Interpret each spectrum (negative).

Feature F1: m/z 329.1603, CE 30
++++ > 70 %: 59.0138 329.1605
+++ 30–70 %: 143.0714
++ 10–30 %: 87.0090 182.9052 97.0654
The ion is C16H25O7-. Elutes at 14.6 min.
Fragment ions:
- 59.0138 C2H3O2-
- 87.0090 C3H3O3-
- 97.0654 C6H9O-
- 143.0714 C7H11O3- loss of C9H14O4
- 329.1605 C16H25O7- (precursor)

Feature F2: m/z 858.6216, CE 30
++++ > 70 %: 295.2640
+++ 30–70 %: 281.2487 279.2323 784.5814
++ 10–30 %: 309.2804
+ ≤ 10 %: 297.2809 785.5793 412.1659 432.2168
Level 3: PC 18:1_19:1 | C45H86NO8P | [M+CH3COO]-. Chain lengths come from the fragments; sn-positions and double-bond positions are open. Elutes at 14.6 min.
Fragment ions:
- 279.2323 C18H31O2-
- 281.2487 C18H33O2-
- 295.2640 C19H35O2-
- 309.2804 C20H37O2-

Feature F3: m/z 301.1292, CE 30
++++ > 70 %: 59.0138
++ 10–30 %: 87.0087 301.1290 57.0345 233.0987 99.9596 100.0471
The ion is C14H21O7-. Elutes at 14.6 min.
Fragment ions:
- 57.0345 C3H5O-
- 59.0138 C2H3O2-
- 87.0087 C3H3O3-
- 301.1290 C14H21O7- (precursor)

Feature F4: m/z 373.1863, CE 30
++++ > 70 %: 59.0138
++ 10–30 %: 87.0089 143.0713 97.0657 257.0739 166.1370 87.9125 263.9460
The ion is C18H29O8-. Elutes at 14.6 min.
Fragment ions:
- 59.0138 C2H3O2-
- 87.0089 C3H3O3-
- 97.0657 C6H9O-
- 143.0713 C7H11O3-

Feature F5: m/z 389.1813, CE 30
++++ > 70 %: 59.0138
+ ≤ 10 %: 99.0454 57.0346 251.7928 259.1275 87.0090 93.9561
The ion is C18H29O9-. Elutes at 14.6 min.
Fragment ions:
- 57.0346 C3H5O-
- 59.0138 C2H3O2-
- 87.0090 C3H3O3-
- 99.0454 C5H7O2-

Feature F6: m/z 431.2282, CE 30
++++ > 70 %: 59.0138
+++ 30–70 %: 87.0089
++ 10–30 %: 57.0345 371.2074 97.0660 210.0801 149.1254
The ion is C21H35O9-. Elutes at 14.6 min.
Fragment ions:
- 57.0345 C3H5O-
- 59.0138 C2H3O2-
- 87.0089 C3H3O3-
- 97.0660 C6H9O-
- 371.2074 C19H31O7- loss of C2H4O2

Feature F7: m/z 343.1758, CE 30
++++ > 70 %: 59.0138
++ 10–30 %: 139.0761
The ion is C17H27O7-. Elutes at 14.6 min.
Fragment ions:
- 59.0138 C2H3O2-
- 139.0761 C8H11O2-

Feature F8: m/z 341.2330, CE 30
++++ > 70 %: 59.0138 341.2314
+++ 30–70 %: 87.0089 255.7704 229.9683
The ion is C19H33O5-. Elutes at 14.6 min.
Fragment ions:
- 59.0138 C2H3O2-
- 87.0089 C3H3O3-
- 341.2314 C19H33O5- (precursor)

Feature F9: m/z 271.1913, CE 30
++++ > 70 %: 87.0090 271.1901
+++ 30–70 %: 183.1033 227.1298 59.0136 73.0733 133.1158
The ion is C15H27O4-. Elutes at 14.6 min.
Fragment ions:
- 59.0136 C2H3O2-
- 87.0090 C3H3O3- loss of C12H24O
- 183.1033 C10H15O3- loss of C5H12O
- 227.1298 C12H19O4- loss of C3H8
- 271.1901 C15H27O4- (precursor)

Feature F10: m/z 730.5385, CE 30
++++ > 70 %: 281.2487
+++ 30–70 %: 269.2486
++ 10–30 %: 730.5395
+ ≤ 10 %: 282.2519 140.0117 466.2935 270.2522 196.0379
Level 3: PE 17:0_18:1 | C40H78NO8P | [M-H]-. Chain lengths come from the fragments; sn-positions and double-bond positions are open. Elutes at 14.7 min.
Fragment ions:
- 140.0117 C2H7NO4P-
- 269.2486 C17H33O2-
- 281.2487 C18H33O2-
- 466.2935 C22H45NO7P-
- 730.5395 C40H77NO8P- (precursor)

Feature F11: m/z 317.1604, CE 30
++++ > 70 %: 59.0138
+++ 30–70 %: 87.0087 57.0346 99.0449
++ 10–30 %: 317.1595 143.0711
The ion is C15H25O7-. Elutes at 14.7 min.
Fragment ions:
- 57.0346 C3H5O-
- 59.0138 C2H3O2-
- 87.0087 C3H3O3-
- 99.0449 C5H7O2-
- 143.0711 C7H11O3- loss of C8H14O4
- 317.1595 C15H25O7- (precursor)

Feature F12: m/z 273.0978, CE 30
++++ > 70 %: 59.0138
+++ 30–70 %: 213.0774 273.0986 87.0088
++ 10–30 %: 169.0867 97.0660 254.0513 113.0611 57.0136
The ion is C12H17O7-. Elutes at 14.7 min.
Fragment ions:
- 59.0138 C2H3O2-
- 87.0088 C3H3O3- loss of C9H14O4
- 97.0660 C6H9O- loss of C6H8O6
- 113.0611 C6H9O2- loss of C6H8O5
- 169.0867 C9H13O3- loss of C3H4O4
- 213.0774 C10H13O5- loss of C2H4O2
- 273.0986 C12H17O7- (precursor)

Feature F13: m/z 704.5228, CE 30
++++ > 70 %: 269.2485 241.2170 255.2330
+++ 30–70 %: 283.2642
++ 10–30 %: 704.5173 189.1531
[M-H]- of PE 33:0, C38H76NO8P. Elutes at 14.7 min.
Fragment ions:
- 189.1531 C13H19N-•
- 241.2170 C15H29O2-
- 255.2330 C16H31O2-
- 269.2485 C17H33O2-
- 283.2642 C18H35O2-
- 704.5173 C38H75NO8P- (precursor)

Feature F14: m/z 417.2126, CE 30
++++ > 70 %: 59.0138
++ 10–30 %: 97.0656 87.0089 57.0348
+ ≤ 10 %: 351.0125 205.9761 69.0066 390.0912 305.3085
The ion is C20H33O9-. Elutes at 14.7 min.
Fragment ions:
- 57.0348 C3H5O-
- 59.0138 C2H3O2-
- 87.0089 C3H3O3-
- 97.0656 C6H9O-

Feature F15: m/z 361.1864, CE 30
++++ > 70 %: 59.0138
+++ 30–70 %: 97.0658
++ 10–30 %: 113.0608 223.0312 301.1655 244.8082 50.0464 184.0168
The ion is C17H29O8-. Elutes at 14.7 min.
Fragment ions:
- 59.0138 C2H3O2-
- 97.0658 C6H9O-
- 113.0608 C6H9O2-
- 301.1655 C15H25O6- loss of C2H4O2

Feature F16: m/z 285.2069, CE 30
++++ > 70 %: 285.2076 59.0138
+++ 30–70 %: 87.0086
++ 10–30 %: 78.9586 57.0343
The ion is C16H29O4-. Elutes at 14.7 min.
Fragment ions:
- 57.0343 C3H5O-
- 59.0138 C2H3O2-
- 87.0086 C3H3O3- loss of C13H26O
- 285.2076 C16H29O4- (precursor)

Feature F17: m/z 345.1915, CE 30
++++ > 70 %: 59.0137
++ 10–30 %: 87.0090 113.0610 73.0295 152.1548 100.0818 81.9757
The ion is C17H29O7-. Elutes at 14.7 min.
Fragment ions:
- 59.0137 C2H3O2-
- 73.0295 C3H5O2-
- 87.0090 C3H3O3-
- 113.0610 C6H9O2-

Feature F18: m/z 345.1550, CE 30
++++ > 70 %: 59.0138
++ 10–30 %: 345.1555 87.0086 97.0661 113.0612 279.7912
The ion is C16H25O8-. Elutes at 14.7 min.
Fragment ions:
- 59.0138 C2H3O2-
- 87.0086 C3H3O3-
- 97.0661 C6H9O-
- 113.0612 C6H9O2-
- 345.1555 C16H25O8- (precursor)

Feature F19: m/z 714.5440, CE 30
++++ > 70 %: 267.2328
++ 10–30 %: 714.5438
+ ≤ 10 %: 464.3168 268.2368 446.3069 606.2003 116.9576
Ion C40H77NO7P-, likely [M-H]- of C40H78NO7P; structure open. Likely class: Glycerophospholipids. Elutes at 14.7 min.
Fragment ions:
- 267.2328 C17H31O2-
- 714.5438 C40H77NO7P- (precursor)

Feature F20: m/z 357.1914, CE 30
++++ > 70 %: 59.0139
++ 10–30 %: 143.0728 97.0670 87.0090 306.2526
The ion is C18H29O7-. Elutes at 14.7 min.
Fragment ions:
- 59.0139 C2H3O2-
- 87.0090 C3H3O3-

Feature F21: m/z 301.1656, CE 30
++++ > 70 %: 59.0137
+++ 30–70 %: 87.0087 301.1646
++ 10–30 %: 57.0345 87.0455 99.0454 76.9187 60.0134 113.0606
The ion is C15H25O6-. Elutes at 14.7 min.
Fragment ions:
- 57.0345 C3H5O-
- 59.0137 C2H3O2-
- 87.0087 C3H3O3-
- 87.0455 C4H7O2-
- 99.0454 C5H7O2-
- 113.0606 C6H9O2- loss of C9H16O4
- 301.1646 C15H25O6- (precursor)

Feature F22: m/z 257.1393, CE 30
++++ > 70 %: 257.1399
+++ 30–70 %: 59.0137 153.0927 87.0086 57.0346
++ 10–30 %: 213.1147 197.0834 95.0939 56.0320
The ion is C13H21O5-. Elutes at 14.7 min.
Fragment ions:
- 57.0346 C3H5O-
- 59.0137 C2H3O2- loss of C11H18O3
- 87.0086 C3H3O3- loss of C10H18O2
- 153.0927 C9H13O2- loss of C4H8O3
- 257.1399 C13H21O5- (precursor)

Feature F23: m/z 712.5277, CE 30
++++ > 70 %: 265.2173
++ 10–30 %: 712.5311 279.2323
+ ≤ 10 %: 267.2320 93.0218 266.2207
Ion C40H75NO7P-, likely [M-H]- of C40H76NO7P; structure open. Likely class: Glycerophospholipids. Elutes at 14.7 min.
Fragment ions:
- 265.2173 C17H29O2-
- 267.2320 C17H31O2-
- 279.2323 C18H31O2-
- 712.5311 C40H75NO7P- (precursor)

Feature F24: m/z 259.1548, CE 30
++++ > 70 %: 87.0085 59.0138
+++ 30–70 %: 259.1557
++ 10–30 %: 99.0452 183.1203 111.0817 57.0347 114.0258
The ion is C13H23O5-. Elutes at 14.7 min.
Fragment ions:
- 57.0347 C3H5O-
- 59.0138 C2H3O2-
- 87.0085 C3H3O3- loss of C10H20O2
- 99.0452 C5H7O2- loss of C8H16O3
- 111.0817 C7H11O- loss of C6H12O4
- 259.1557 C13H23O5- (precursor)

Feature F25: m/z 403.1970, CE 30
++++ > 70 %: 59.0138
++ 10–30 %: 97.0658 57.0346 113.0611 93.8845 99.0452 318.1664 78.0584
The ion is C19H31O9-. Elutes at 14.7 min.
Fragment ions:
- 57.0346 C3H5O-
- 59.0138 C2H3O2-
- 97.0658 C6H9O-
- 99.0452 C5H7O2-
- 113.0611 C6H9O2-

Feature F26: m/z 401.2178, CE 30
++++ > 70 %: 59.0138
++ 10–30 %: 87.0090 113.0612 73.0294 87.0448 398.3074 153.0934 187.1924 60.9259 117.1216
The ion is C20H33O8-. Elutes at 14.7 min.
Fragment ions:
- 59.0138 C2H3O2-
- 73.0294 C3H5O2-
- 87.0090 C3H3O3-
- 87.0448 C4H7O2-
- 113.0612 C6H9O2-

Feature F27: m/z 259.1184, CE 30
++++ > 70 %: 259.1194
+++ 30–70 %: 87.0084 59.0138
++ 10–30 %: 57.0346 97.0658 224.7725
The ion is C12H19O6-. Elutes at 14.7 min.
Fragment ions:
- 57.0346 C3H5O-
- 59.0138 C2H3O2-
- 87.0084 C3H3O3- loss of C9H16O3
- 97.0658 C6H9O- loss of C6H10O5
- 259.1194 C12H19O6- (precursor)

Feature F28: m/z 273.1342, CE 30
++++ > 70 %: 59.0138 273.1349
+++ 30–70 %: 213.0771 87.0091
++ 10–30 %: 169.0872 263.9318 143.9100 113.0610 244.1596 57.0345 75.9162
The ion is C13H21O6-. Elutes at 14.7 min.
Fragment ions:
- 57.0345 C3H5O-
- 59.0138 C2H3O2-
- 87.0091 C3H3O3- loss of C10H18O3
- 113.0610 C6H9O2- loss of C7H12O4
- 169.0872 C9H13O3- loss of C4H8O3
- 213.0771 C10H13O5- loss of C3H8O
- 273.1349 C13H21O6- (precursor)

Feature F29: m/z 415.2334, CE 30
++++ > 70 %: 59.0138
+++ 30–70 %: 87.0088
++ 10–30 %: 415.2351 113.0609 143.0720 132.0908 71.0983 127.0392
The ion is C21H35O8-. Elutes at 14.7 min.
Fragment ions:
- 59.0138 C2H3O2-
- 87.0088 C3H3O3-
- 113.0609 C6H9O2-
- 127.0392 C6H7O3-
- 143.0720 C7H11O3-
- 415.2351 C21H35O8- (precursor)

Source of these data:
Sample origin: Caenorhabditis elegans
MS platform: Thermo Orbitrap ID-X Tribrid
Medium: NGM plates with OP50, 51 mM NaCl
Genotype: osm-8(dr170) mutant
Method: negative mode lipidomics, C18
Material: whole worms (day 1 adults)
Time: day 1 adult
This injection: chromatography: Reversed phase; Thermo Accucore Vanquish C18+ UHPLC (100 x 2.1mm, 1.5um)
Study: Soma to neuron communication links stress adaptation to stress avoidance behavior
